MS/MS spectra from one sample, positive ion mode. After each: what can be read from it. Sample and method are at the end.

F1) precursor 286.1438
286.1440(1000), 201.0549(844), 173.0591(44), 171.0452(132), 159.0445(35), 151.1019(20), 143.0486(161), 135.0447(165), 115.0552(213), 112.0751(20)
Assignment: [M+H]+ of Piperine (C17H19NO3); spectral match. O=C(C=CC=Cc1ccc2c(c1)OCO2)N1CCCCC1. Belongs to Alkaloids and derivatives. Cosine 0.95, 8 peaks. Eluted at 0.6 min.

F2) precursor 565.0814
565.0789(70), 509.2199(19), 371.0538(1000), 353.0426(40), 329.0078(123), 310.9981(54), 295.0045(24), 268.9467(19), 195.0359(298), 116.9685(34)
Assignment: No confident match or formula. Eluted at 0.9 min.

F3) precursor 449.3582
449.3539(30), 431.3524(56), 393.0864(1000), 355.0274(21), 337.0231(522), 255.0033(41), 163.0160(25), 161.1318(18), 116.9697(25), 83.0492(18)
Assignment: No annotation. Eluted at 0.9 min.

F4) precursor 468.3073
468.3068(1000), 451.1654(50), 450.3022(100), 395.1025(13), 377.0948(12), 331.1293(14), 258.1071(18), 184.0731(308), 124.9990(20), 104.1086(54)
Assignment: Lipid: LPC 14:0 (C22H46NO7P, [M+H]+). Eluted at 1.1 min.

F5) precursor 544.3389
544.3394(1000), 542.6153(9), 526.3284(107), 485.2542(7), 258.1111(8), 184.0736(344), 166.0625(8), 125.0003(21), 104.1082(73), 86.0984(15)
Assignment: Level 3: LPC 20:4 | C28H50NO7P | [M+H]+. Double-bond position and branching are not determined. Eluted at 1.3 min.

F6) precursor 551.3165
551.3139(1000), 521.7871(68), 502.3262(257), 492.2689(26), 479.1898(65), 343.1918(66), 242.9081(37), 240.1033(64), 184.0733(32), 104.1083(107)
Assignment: Unassigned. Eluted at 1.3 min.

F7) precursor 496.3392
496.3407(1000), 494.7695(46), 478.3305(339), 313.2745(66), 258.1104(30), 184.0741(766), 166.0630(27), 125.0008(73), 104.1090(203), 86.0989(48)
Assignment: [M+H]+ of LPC 16:0, C24H50NO7P; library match, given at the level the spectrum supports. Class: lysophosphatidylcholine. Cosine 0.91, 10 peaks. Eluted at 1.6 min.

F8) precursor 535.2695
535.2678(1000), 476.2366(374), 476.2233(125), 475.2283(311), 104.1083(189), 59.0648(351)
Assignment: No confident match or formula. Eluted at 1.7 min.

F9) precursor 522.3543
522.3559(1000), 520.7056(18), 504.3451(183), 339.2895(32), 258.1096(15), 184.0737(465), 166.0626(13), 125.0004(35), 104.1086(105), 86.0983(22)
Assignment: lysophosphatidylcholine; LPC 18:1; C26H52NO7P; [M+H]+. Eluted at 1.8 min.

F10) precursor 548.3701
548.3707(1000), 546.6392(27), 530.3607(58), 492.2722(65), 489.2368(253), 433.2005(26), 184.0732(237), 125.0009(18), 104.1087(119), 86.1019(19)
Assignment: lysophosphatidylcholine; LPC 20:2; C28H54NO7P; [M+H]+. Eluted at 2.0 min.

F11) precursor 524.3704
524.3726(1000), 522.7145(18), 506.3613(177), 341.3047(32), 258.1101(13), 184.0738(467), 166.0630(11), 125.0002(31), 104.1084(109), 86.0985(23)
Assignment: Lipid: LPC 18:0 (C26H54NO7P, [M+H]+). Eluted at 2.4 min.

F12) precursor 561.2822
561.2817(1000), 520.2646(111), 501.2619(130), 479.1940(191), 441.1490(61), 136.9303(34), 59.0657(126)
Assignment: Unknown. Eluted at 2.5 min.

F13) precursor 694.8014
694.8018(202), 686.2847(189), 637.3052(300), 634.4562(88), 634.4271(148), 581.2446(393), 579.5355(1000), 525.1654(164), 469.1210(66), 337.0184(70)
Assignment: Unassigned. Eluted at 2.6 min.

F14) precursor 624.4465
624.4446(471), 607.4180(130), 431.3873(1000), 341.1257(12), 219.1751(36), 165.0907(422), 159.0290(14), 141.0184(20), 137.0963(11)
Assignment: Likely formula C35H58O8 ([M+NH4]+, ion C35H62NO8+). Estimated probability 1.00. Eluted at 3.2 min.
Ranked candidates for C35H58O8 [M+NH4]+: Cc1c(C)c2c(c(C)c1OC1OC(C(=O)O)C(O)C(O)C1O)CCC(C)(CCCC(C)CCCC(C)CCCC(C)C)O2 (in silico), p=23%; something else, p=77%

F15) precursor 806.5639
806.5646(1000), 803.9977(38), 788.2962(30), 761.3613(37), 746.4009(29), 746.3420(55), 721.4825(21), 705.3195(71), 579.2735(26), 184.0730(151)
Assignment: [M+H]+ of PC 38:6, C46H80NO8P (rule-based lipid annotation). Only the total of carbons and double bonds is known. Eluted at 3.6 min.

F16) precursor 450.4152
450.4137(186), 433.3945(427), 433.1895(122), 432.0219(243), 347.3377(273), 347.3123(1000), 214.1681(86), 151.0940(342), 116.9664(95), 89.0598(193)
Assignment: Unassigned. Eluted at 3.8 min.

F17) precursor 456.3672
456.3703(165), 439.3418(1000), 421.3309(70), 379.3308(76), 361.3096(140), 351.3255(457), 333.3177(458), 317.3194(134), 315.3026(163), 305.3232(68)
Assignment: Likely formula C26H46O5 ([M+NH4]+, ion C26H50NO5+). Estimated probability 0.96. Eluted at 4.0 min.
Ranked candidates for C26H46O5 [M+NH4]+: CCCCCCCCCCCCCCCCCC=C1CC(CO)(COC(C)=O)OC1=O, p=46%; something else, p=54%

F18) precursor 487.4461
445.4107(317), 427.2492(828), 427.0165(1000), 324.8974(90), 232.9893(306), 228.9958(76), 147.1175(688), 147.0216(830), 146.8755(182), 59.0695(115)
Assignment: Not annotated. Eluted at 4.6 min.

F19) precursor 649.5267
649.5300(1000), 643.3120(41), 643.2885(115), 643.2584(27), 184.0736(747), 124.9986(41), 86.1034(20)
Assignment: [M+H]+ of SM 30:0;O2, C35H73N2O6P (rule-based lipid annotation). Eluted at 4.7 min.

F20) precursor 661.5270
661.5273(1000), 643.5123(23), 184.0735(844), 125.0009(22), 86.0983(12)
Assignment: Likely formula C36H73N2O6P ([M+H]+, ion C36H74N2O6P+). Class: Sphingolipids. Estimated probability 0.99. Eluted at 4.7 min.

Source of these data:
Study organism: Homo sapiens/Rattus norvegicus
Method: QTOF positive mode
Study: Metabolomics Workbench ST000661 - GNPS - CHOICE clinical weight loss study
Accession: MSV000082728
